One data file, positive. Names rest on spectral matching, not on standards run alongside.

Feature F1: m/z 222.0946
222.0947 | 100.00 "C12H16NOS+ precursor"; 207.0717 | 0.89; 206.0631 | 0.52; 189.1149 | 7.68 "C12H15NO+•"
181.1055 | 1.87; 180.0478 | 15.58 "C9H10NOS+"; 179.0399 | 25.85 "C9H9NOS+•"; 178.1226 | 2.15 "C11H16NO+"
174.0913 | 3.27 "C11H12NO+"; 163.0390 | 1.08; 147.0678 | 5.36 "C9H9NO+•"; 146.0601 | 1.54 "C9H8NO+"
119.0491 | 1.75 "C8H7O+"; 91.0542 | 0.86
Result: Likely formula C12H15NOS ([M+H]+, ion C12H16NOS+). (p = 0.98). tR 3.7 min.

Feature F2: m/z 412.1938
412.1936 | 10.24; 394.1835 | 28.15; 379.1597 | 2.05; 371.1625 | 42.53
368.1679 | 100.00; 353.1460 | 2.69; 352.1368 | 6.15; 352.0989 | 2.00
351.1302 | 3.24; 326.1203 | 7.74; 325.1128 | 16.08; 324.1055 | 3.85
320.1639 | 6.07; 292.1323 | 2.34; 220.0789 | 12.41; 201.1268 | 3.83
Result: Not annotated. tR 4.8 min.

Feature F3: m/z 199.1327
199.1331 | 100.00 "C11H19O3+ precursor"; 137.0960 | 1.93 "C9H13O+"; 135.1169 | 1.31 "C10H15+"; 121.1016 | 1.50 "C9H13+"
119.0858 | 2.47 "C9H11+"; 113.0711 | 2.14; 113.0598 | 14.72 "C6H9O2+"; 111.0805 | 1.66 "C7H11O+"
109.1013 | 25.29 "C8H13+"; 107.0856 | 1.63 "C8H11+"; 100.0758 | 3.18; 99.0442 | 1.34 "C5H7O2+"
95.0856 | 2.81 "C7H11+"; 93.0700 | 2.82 "C7H9+"; 91.0543 | 1.71 "C7H7+"; 86.0966 | 1.19
83.0858 | 2.73 "C6H11+"; 81.0701 | 3.48 "C6H9+"
Result: Composition C11H19O3+; not identified further. (p = 0.99). tR 3.0 min.

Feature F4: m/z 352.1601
202.1072 | 3.26; 193.1370 | 2.69; 159.0653 | 100.00 "C7H11O4+"; 123.1170 | 3.71
120.0809 | 7.48; 115.0391 | 17.18 "C5H7O3+"; 102.0913 | 14.71; 99.0441 | 19.49 "C5H7O2+"
86.0966 | 8.08; 84.0806 | 2.34
Result: Composition C14H26NO9+; not identified further. Class: Carboxylic acids and derivatives. (p = 0.99). tR 2.9 min.

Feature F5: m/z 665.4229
534.3254 | 3.31; 506.3316 | 3.96; 435.2593 | 3.76; 338.2082 | 2.73
328.2229 | 55.18 "C16H30N3O4+"; 310.2131 | 3.51; 231.1705 | 5.55 "C11H23N2O3+"; 197.1284 | 48.68 "C10H17N2O2+"
169.1336 | 100.00 "C9H17N2O+"; 86.0965 | 32.86 "C5H12N+"
Result: Likely formula C33H56N6O8 ([M+H]+, ion C33H57N6O8+). (p = 0.98). tR 3.3 min.

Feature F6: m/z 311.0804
311.0804 | 100.00 "C12H15N4O4S+ precursor"; 259.1683 | 2.73; 245.1035 | 16.77 "C12H13N4O2+"; 230.0792 | 1.30
218.0234 | 10.33 "C6H8N3O4S+ from *S(=O)(=O)Nc1cc(OC)nc(OC)n1"; 173.0587 | 2.65; 156.0769 | 51.51 "C6H10N3O2+ from *Nc1cc(OC)nc(OC)n1"; 156.0115 | 45.56 "C6H6NO2S+ from *S(=O)(=O)c1ccc(N)cc1"
155.0689 | 3.20; 154.0610 | 3.32 "C6H8N3O2+ from *Nc1cc(OC)nc(OC)n1"; 127.0499 | 1.13 "C5H7N2O2+"; 110.0597 | 1.13 "C6H8NO+"
108.0445 | 26.64 "C6H6NO+"; 92.0496 | 3.61 "C6H6N+ from *c1ccc(N)cc1"; 86.0964 | 4.42
Result: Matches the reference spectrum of Sulfadimethoxine. Formula C12H14N4O4S, ion [M+H]+, structure N(c1cc(OC)nc(OC)n1)S(=O)(=O)c1ccc(N)cc1. tR 3.0 min.

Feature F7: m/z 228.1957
228.1960 | 16.26 "C13H26NO2+ precursor"; 211.1692 | 9.78 "C13H23O2+"; 193.1587 | 34.91 "C13H21O+"; 175.1481 | 85.25 "C13H19+"
151.1482 | 13.84 "C11H19+"; 149.1324 | 8.98 "C11H17+"; 147.1167 | 12.92 "C11H15+"; 137.0961 | 10.50
133.1011 | 21.40 "C10H13+"; 119.0855 | 20.40 "C9H11+"; 111.0804 | 11.88 "C7H11O+"; 109.1012 | 66.06 "C8H13+"
97.1012 | 30.76 "C7H13+"; 97.0649 | 9.31 "C6H9O+"; 95.0855 | 100.00 "C7H11+"; 93.0699 | 12.78 "C7H9+"
83.0856 | 37.16 "C6H11+"; 81.0700 | 36.94 "C6H9+"
Result: Composition C13H26NO2+; not identified further. (p = 1.00). tR 3.8 min.

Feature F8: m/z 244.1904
226.1802 | 100.00 "C13H24NO2+"; 226.1225 | 2.13; 208.1694 | 5.44 "C13H22NO+"; 198.1852 | 5.31 "C12H24NO+"
181.1587 | 4.93 "C12H21O+"; 180.1747 | 27.25 "C12H22N+"; 173.1328 | 4.17 "C13H17+"; 163.1481 | 13.46 "C12H19+"
135.1167 | 2.03; 124.1123 | 2.15; 121.1011 | 5.02 "C9H13+"; 111.0804 | 2.28
107.0855 | 5.13 "C8H11+"; 97.1012 | 3.91; 95.0857 | 4.93 "C7H11+"; 93.0698 | 2.94
83.0857 | 5.05 "C6H11+"; 81.0700 | 6.18 "C6H9+"
Result: Likely formula C13H25NO3 ([M+H]+, ion C13H26NO3+). (p = 0.99). tR 3.4 min.
Ranked candidates for C13H25NO3 [M+H]+: 13-amino-13-oxotridecanoic acid, NC(=O)CCCCCCCCCCCC(=O)O (in silico) 21%; other 79%

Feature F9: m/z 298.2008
298.2014 | 25.63 "C16H28NO4+ precursor"; 280.1908 | 2.73; 234.0900 | 3.64; 167.1431 | 100.00 "C11H19O+"
149.1326 | 7.89 "C11H17+"; 132.0655 | 8.22 "C5H10NO3+"; 125.0959 | 2.93; 123.1168 | 3.44
115.0390 | 12.41 "C5H7O3+"; 109.1012 | 32.15 "C8H13+"; 107.0860 | 2.98; 100.0393 | 4.54 "C4H6NO2+"
99.0804 | 6.41 "C6H11O+"; 86.0964 | 2.73
Result: Best ion formula, uncertain: C16H28NO4+. (p = 0.85). tR 3.1 min.

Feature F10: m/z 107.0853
107.0855 | 100.00 "C8H11+ precursor"; 105.0699 | 37.84; 91.0542 | 76.71 "C7H7+"; 79.0544 | 11.92 "C6H7+"
Result: Composition C8H11+; not identified further. (p = 1.00). tR 4.5 min.

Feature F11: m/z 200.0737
200.0735 | 12.59 "C9H14NO2S+ precursor"; 155.0161 | 100.00 "C7H7O2S+"; 124.0518 | 37.16 "C7H8O2+•"; 119.0604 | 19.12
109.0648 | 88.23 "C7H9O+"; 107.0491 | 18.95 "C7H7O+"; 106.0413 | 11.71 "C7H6O+•"; 95.0491 | 3.60
91.0542 | 89.60 "C7H7+"
Result: Composition C9H14NO2S+; not identified further. (p = 1.00). tR 3.2 min.

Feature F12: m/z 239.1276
163.0755 | 100.00 "C10H11O2+"; 123.0443 | 2.74; 117.0914 | 4.42 "C6H13O2+"; 105.0336 | 90.28 "C7H5O+"
Result: Likely formula C13H18O4 ([M+H]+, ion C13H19O4+). (p = 0.98). tR 3.5 min.

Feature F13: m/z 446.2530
415.2116 | 3.78; 281.1376 | 7.52 "C15H21O5+"; 263.1274 | 6.90 "C15H19O4+"; 151.0754 | 4.02 "C9H11O2+"
149.0961 | 6.84 "C10H13O+"; 147.0651 | 4.28 "C6H11O4+"; 135.0804 | 40.55 "C9H11O+"; 133.1011 | 47.71 "C10H13+"
133.0648 | 37.70 "C9H9O+"; 131.0704 | 3.96; 129.0545 | 4.75 "C6H9O3+"; 121.1010 | 2.95
119.0855 | 100.00 "C9H11+"; 113.0595 | 2.81; 111.0440 | 2.03; 107.0855 | 10.77 "C8H11+"
102.0915 | 2.75; 83.0491 | 2.14
Result: Likely formula C25H32O6 ([M+NH4]+, ion C25H36NO6+). (p = 0.96). tR 4.7 min.
Ranked candidates for C25H32O6 [M+NH4]+: Cc1ccc(C2OC3COC(c4ccc(C(C)C)cc4)OC3C(C(O)CO)O2)cc1C 19%; Cc1ccc(C2OCC3OC(c4ccc(C(C)C)cc4)OC(C(O)CO)C3O2)cc1C 10%; Cc1ccc(C2OC(C(O)CO)C3OC(c4ccc(C)c(C)c4)OC(C)C3O2)cc1C 5%; other 66%

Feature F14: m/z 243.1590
243.1565 | 8.94 "C13H23O4+ precursor"; 199.1329 | 100.00 "C11H19O3+"; 181.1223 | 2.31; 155.1066 | 5.20 "C9H15O2+"
137.0961 | 10.38 "C9H13O+"; 119.0855 | 5.93 "C9H11+"; 109.1012 | 23.39 "C8H13+"; 99.0441 | 2.67
95.0855 | 4.56 "C7H11+"; 93.0699 | 3.05; 91.0543 | 3.41; 81.0700 | 3.83
Result: Composition C13H23O4+; not identified further. (p = 0.98). tR 3.0 min.

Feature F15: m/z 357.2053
357.2012 | 4.65; 288.9208 | 2.73; 220.9347 | 6.65; 189.1274 | 2.92
171.1168 | 20.58 "C13H15+"; 156.0933 | 4.57; 145.1010 | 5.95 "C11H13+"; 133.0647 | 100.00 "C9H9O+"
119.0855 | 2.93; 105.0697 | 2.31; 90.9767 | 9.48
Result: Composition C22H29O4+; not identified further. (p = 0.98). tR 4.6 min.

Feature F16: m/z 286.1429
286.1434 | 78.52 "C17H20NO3+ precursor"; 268.2271 | 2.08; 201.0545 | 100.00 "C12H9O3+ from *C(=O)C=CC=Cc1ccc2c(c1)OCO2"; 173.0598 | 3.51 "C11H9O2+ from *C=CC=Cc1ccc2c(c1)OCO2"
171.0441 | 4.76 "C11H7O2+"; 143.0490 | 3.78 "C10H7O+"; 135.0440 | 17.00 "C8H7O2+"; 115.0541 | 3.01 "C9H7+"
112.0756 | 5.14 "C6H10NO+ from *C(=O)N1CCCCC1"; 86.0965 | 2.29 "C5H12N+ from *N1CCCCC1"; 84.0809 | 2.48 "C5H10N+ tetrahydropyridinium (piperidine type)"
Result: Level 2: Piperine | C17H19NO3 | [M+H]+ | O=C(C=CC=Cc1ccc2c(c1)OCO2)N1CCCCC1. tR 4.3 min.

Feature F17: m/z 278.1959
243.1591 | 32.10 "C13H23O4+"; 199.1329 | 100.00 "C11H19O3+"; 173.1174 | 6.05 "C9H17O3+"; 155.1066 | 5.00
137.0962 | 6.36 "C9H13O+"; 119.0856 | 2.59; 109.1013 | 15.97 "C8H13+"
Result: Composition C13H28NO5+; not identified further. Class: Fatty Acyls. (p = 1.00). tR 3.0 min.

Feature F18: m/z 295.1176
277.2156 | 11.35; 165.1273 | 3.97; 158.9641 | 3.81; 151.1118 | 2.76
151.0753 | 4.96 "C9H11O2+"; 133.0648 | 100.00 "C9H9O+"; 127.0390 | 5.57 "C6H7O3+"; 113.0961 | 2.40
107.0855 | 4.21 "C8H11+"; 105.0697 | 2.72; 99.0441 | 2.85; 97.0284 | 6.81 "C5H5O2+"
95.0856 | 2.53; 93.0698 | 2.08; 90.9767 | 8.66; 81.0699 | 3.14
80.9481 | 2.26
Result: Composition C15H19O6+; not identified further. (p = 0.94). tR 4.5 min.

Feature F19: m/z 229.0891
229.0886 | 100.00 "C11H17O3S+ precursor"; 211.0788 | 84.91 "C11H15O2S+"; 193.0680 | 9.28 "C11H13OS+"; 177.0911 | 34.89 "C11H13O2+"
169.0320 | 23.54 "C8H9O2S+"; 165.0912 | 35.11 "C10H13O2+"; 163.0754 | 33.06 "C10H11O2+"; 159.0799 | 5.11 "C11H11O+"
151.0861 | 8.71; 151.0390 | 16.38 "C8H7O3+"; 149.0961 | 10.31 "C10H13O+"; 137.0598 | 15.86 "C8H9O2+"
135.0804 | 10.59 "C9H11O+"; 131.0853 | 3.89 "C10H11+"; 123.0440 | 3.92 "C7H7O2+"; 109.1012 | 11.94 "C8H13+"
105.0694 | 3.75 "C8H9+"; 105.0335 | 7.86 "C7H5O+"
Result: Best ion formula, uncertain: C11H17O3S+. (p = 0.80). tR 3.3 min.

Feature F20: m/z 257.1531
257.1530 | 18.99 "C17H21O2+ precursor"; 215.1067 | 100.00 "C14H15O2+"; 197.0960 | 14.69 "C14H13O+"; 187.1124 | 2.75
182.0727 | 5.28; 156.1396 | 2.38; 107.0491 | 5.32 "C7H7O+"
Result: Composition C17H21O2+; not identified further. (p = 1.00). tR 4.9 min.

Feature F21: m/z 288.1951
288.1956 | 93.85 "C18H26NO2+ precursor"; 271.1459 | 6.73; 270.1851 | 100.00 "C18H24NO+"; 215.0833 | 49.37
172.0753 | 3.11; 159.0678 | 6.81; 159.0206 | 44.95; 122.0604 | 2.95
Result: Composition C18H26NO2+; not identified further. (p = 0.98). tR 3.8 min.

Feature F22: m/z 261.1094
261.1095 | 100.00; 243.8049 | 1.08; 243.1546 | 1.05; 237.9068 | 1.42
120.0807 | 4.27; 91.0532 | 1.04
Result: No confident match or formula. tR 3.4 min.

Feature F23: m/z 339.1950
189.1272 | 6.98 "C13H17O+"; 171.1167 | 44.53 "C13H15+"; 156.0934 | 10.05 "C12H12+•"; 145.1011 | 25.68 "C11H13+"
143.0855 | 3.75; 133.0647 | 100.00 "C9H9O+"; 119.0855 | 12.71 "C9H11+"; 105.0699 | 2.95
Result: Composition C22H27O3+; not identified further. (p = 1.00). tR 4.6 min.

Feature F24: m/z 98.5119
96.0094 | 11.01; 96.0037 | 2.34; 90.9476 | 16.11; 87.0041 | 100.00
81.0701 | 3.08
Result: No confident match or formula. tR 4.2 min.

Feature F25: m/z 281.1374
147.0651 | 8.42 "C6H11O4+"; 135.0804 | 100.00 "C9H11O+"; 133.0647 | 18.41 "C9H9O+"; 129.0545 | 8.89 "C6H9O3+"
119.0855 | 7.29 "C9H11+"; 111.0440 | 7.99 "C6H7O2+"; 107.0855 | 47.02 "C8H11+"; 99.0441 | 2.53
91.0540 | 2.04; 91.0390 | 5.27 "C3H7O3+"; 87.0442 | 2.30; 85.0285 | 8.81 "C4H5O2+"
83.0493 | 9.37 "C5H7O+"; 81.0336 | 4.85 "C5H5O+"
Result: Composition C15H21O5+; not identified further. (p = 0.99). tR 4.6 min.
Ranked candidates for C15H22O6 [M+H-H2O]+: Cc1ccc(C2OC(CO)C(O)C(C(O)CO)O2)cc1C 9%; Cc1ccc(C2OCC(O)C(C(O)C(O)CO)O2)c(C)c1 5%; other 86%

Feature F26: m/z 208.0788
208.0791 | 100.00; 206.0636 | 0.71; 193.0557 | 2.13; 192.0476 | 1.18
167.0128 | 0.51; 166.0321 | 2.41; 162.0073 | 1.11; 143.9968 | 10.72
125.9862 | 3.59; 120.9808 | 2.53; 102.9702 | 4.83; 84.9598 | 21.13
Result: No annotation. tR 3.8 min.

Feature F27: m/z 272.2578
272.2580 | 16.02 "C16H34NO2+ precursor"; 255.1958 | 5.62; 254.2476 | 100.00 "C16H32NO+"; 248.9006 | 5.33
237.1843 | 8.24; 236.2378 | 9.34 "C16H30N+"; 224.2373 | 14.82 "C15H30N+"; 192.9101 | 6.77
123.1166 | 3.68; 121.1010 | 3.71; 109.1013 | 4.14 "C8H13+"; 100.0757 | 12.21 "C5H10NO+"
95.0856 | 5.12 "C7H11+"; 93.0699 | 3.89; 84.9596 | 4.34; 83.0856 | 4.15 "C6H11+"
81.0700 | 6.27 "C6H9+"; 79.0543 | 2.43
Result: Likely formula C16H33NO2 ([M+H]+, ion C16H34NO2+). (p = 0.96). tR 4.2 min.

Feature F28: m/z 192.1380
192.1382 | 100.00 "C12H18NO+ precursor"; 133.0649 | 3.22 "C9H9O+"; 128.0194 | 2.78; 119.0492 | 88.43 "C8H7O+ from *C(=O)c1cccc(C)c1"
100.0757 | 6.10 "C5H10NO+ from *C(=O)N(CC)CC"; 91.0542 | 2.14 "C7H7+ from *c1cccc(C)c1"
Result: DEET, C12H17NO, [M+H]+, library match (level 2). SMILES CCN(CC)C(=O)c1cccc(C)c1. tR 3.6 min.

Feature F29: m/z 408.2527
408.2532 | 100.00 "C26H34NO3+ precursor"; 366.2063 | 15.09 "C23H28NO3+"; 258.1486 | 8.91 "C16H20NO2+"; 230.1539 | 8.04 "C15H20NO+"
212.1431 | 0.87 "C15H18N+"; 202.1590 | 1.44 "C14H20N+"; 175.0628 | 0.54; 149.0958 | 0.55
146.0600 | 17.24 "C9H8NO+"; 134.0600 | 0.83 "C8H8NO+"; 132.0443 | 1.75 "C8H6NO+"; 97.1011 | 0.91 "C7H13+"
Result: Composition C26H34NO3+; not identified further. (p = 0.98). tR 4.8 min.

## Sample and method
Organism: Homo sapiens
MS platform: Q Exactive
Study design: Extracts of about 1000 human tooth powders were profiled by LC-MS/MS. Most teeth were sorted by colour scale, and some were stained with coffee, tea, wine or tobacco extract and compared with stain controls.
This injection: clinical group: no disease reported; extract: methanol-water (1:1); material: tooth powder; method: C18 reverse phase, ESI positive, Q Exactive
Study: phase2 1000 teeth
